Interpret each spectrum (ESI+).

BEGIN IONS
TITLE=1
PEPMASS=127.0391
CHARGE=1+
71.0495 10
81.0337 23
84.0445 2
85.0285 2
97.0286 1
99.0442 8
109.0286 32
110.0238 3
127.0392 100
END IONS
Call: Assigned ions: 109.0286 C6H5O2+, 81.0337 C5H5O+, 71.0495 C4H7O+. Ion formula C6H7O3+; adduct and structure open. Elutes at 258 s.

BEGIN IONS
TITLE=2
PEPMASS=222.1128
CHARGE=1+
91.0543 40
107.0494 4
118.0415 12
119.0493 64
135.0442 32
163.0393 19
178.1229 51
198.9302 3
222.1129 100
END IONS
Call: Ion formula C12H16NO3+; adduct and structure open. Elutes at 261 s.

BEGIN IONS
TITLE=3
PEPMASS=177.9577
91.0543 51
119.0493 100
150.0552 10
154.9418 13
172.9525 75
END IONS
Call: No confident match or formula. Elutes at 262 s.

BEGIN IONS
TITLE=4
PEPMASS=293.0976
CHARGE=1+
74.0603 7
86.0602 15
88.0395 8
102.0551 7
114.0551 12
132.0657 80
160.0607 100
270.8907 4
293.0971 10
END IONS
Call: C10H16N2O8, seen as [M+H]+. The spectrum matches EDTA, C(=O)(O)CN(CCN(CC(=O)O)CC(=O)O)CC(=O)O (MSI level 2). Belongs to Carboxylic acids and derivatives. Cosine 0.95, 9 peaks. Elutes at 263 s.

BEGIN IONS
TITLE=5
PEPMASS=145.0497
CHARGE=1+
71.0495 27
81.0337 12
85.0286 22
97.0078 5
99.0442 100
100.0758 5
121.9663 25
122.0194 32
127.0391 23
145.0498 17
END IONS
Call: Peaks explained: 99.0442 C5H7O2+, 71.0495 C4H7O+. Ion formula C6H9O4+; adduct and structure open. Elutes at 267 s.

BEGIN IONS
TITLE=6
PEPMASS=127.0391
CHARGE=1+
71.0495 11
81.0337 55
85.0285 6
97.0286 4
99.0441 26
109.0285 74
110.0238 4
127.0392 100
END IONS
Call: Ion formula C6H7O3+; adduct and structure open. Elutes at 267 s.

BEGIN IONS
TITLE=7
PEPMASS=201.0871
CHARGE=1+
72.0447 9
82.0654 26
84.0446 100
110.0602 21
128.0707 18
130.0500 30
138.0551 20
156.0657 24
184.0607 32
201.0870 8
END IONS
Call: Ion formula C8H13N2O4+; adduct and structure open. Likely class: Carboxylic acids and derivatives. Elutes at 268 s.

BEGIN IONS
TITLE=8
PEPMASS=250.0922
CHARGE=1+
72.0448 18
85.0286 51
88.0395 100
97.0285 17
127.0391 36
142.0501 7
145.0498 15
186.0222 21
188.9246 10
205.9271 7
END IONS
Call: Ion formula C9H16NO7+; adduct and structure open. Elutes at 268 s.

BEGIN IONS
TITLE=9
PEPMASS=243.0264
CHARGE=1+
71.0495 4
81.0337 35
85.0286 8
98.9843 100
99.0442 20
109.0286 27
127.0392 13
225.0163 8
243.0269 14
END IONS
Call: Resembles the [M+H-H2O]+ spectrum of 6-phosphogluconic acid (O=C(O)C(O)C(O)C(O)C(O)COP(=O)(O)O, m/z 259.0213); the precursor differs by -O. (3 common, 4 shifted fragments) That gives C6H12O8P+. The link is tentative. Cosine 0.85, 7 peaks. Elutes at 269 s.

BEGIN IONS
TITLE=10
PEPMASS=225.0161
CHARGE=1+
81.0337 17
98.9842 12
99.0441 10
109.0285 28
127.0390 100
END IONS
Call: Peaks explained: 127.0390 C6H7O3+, 109.0285 C6H5O2+, 99.0441 C5H7O2+, 81.0337 C5H5O+. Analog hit: Glucosamine 6-phosphate | NC1C(O)OC(COP(=O)(O)O)C(O)C1O | [M+H-2H2O]+ | delta +0.9840 | +O -HN. (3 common, 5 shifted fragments) That gives C6H10O7P+. The formula is firmer than the structure. Elutes at 271 s.

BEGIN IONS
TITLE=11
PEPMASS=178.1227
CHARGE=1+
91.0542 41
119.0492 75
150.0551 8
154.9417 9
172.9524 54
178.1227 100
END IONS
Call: Ion formula C11H16NO+; adduct and structure open. Elutes at 273 s.
Candidates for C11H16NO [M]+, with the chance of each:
25% (2-formylphenyl)methyl-trimethylazanium, C[N+](C)(C)Cc1ccccc1C=O
6% [(E)-2-(4-hydroxyphenyl)ethenyl]-trimethylazanium, C[N+](C)(C)C=Cc1ccc(O)cc1
5% trimethyl(phenacyl)azanium, C[N+](C)(C)CC(=O)c1ccccc1
4% trimethyl-(4-methylbenzoyl)azanium, Cc1ccc(C(=O)[N+](C)(C)C)cc1
60% none of these

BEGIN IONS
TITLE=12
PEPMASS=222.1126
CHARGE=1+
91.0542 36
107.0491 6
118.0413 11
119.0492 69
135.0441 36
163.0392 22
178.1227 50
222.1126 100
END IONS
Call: Ion formula C12H16NO3+; adduct and structure open. Elutes at 273 s.

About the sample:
Species: Solanum lycopersicum
Acquired on: Q Exactive
This injection: extract: methanol-water (1:1); material: Seedling; method: Scherzo column, positive ESI, Q Exactive; time: 1 days post planting
Project: Tomato Endophyte Positive Mode
